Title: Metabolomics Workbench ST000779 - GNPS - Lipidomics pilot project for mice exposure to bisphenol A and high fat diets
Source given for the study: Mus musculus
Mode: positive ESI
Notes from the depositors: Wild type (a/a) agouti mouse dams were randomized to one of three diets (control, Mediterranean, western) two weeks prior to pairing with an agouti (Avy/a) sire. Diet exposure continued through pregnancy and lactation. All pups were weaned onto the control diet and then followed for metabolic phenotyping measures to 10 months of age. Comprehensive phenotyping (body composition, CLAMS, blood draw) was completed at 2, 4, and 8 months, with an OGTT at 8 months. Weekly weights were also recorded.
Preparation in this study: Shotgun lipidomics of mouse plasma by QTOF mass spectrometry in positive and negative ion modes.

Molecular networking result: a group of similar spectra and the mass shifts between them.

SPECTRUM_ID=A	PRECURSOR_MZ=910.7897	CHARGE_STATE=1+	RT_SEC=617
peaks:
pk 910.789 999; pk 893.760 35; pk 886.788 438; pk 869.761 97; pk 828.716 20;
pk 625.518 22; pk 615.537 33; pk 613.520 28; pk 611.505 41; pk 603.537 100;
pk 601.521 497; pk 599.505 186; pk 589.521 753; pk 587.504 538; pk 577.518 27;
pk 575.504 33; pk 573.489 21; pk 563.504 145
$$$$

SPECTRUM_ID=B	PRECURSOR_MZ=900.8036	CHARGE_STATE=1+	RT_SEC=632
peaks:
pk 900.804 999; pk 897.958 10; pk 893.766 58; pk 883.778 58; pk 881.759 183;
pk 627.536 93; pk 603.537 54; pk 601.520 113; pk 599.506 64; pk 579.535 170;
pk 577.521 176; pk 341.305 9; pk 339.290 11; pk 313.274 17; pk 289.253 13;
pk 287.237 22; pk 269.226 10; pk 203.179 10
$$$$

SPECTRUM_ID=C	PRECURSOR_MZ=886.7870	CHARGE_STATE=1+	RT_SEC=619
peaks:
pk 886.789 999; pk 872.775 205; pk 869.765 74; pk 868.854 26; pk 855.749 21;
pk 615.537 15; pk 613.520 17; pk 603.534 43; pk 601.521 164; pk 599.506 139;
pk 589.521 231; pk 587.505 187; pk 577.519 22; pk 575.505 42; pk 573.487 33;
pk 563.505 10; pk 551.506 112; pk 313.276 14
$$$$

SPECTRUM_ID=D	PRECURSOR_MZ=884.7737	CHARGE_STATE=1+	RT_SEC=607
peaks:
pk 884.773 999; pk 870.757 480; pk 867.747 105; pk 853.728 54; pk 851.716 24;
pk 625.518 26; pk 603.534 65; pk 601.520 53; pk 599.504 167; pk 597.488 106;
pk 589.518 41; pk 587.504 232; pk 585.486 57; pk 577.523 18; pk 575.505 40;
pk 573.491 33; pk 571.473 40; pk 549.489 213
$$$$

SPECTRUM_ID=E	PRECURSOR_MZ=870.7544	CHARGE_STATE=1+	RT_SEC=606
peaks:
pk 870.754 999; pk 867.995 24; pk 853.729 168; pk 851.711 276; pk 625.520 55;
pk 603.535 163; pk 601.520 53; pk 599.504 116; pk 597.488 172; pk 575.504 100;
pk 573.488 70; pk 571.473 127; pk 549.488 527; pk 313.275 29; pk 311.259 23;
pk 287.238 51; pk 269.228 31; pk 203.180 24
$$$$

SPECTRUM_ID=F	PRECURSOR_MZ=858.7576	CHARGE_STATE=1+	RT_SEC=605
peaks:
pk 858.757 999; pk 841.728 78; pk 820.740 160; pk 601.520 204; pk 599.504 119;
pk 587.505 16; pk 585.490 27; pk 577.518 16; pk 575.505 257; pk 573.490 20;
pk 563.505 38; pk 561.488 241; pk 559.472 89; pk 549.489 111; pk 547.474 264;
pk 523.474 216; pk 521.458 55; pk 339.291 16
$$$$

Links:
E to B: +30.049, +C2H6
E to D: +14.019, +CH2
D to C: +2.013, +H2
F to C: +28.029, +C2H4
C to A: +24.003, +C2

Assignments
E: triacylglycerol; TG 52:5; C55H96O6; [M+NH4]+. Only the total of carbons and double bonds is known.
B: triacylglycerol; TG 54:4; C57H102O6; [M+NH4]+.
D: Composition C56H102NO6+; not identified further. Class: Glycerolipids. Estimated probability 0.98.
C: Composition C56H104NO6+; not identified further. Class: Glycerolipids.
F: Composition C54H100NO6+; not identified further. Class: Glycerolipids.
A: Best ion formula, uncertain: C58H104NO6+.
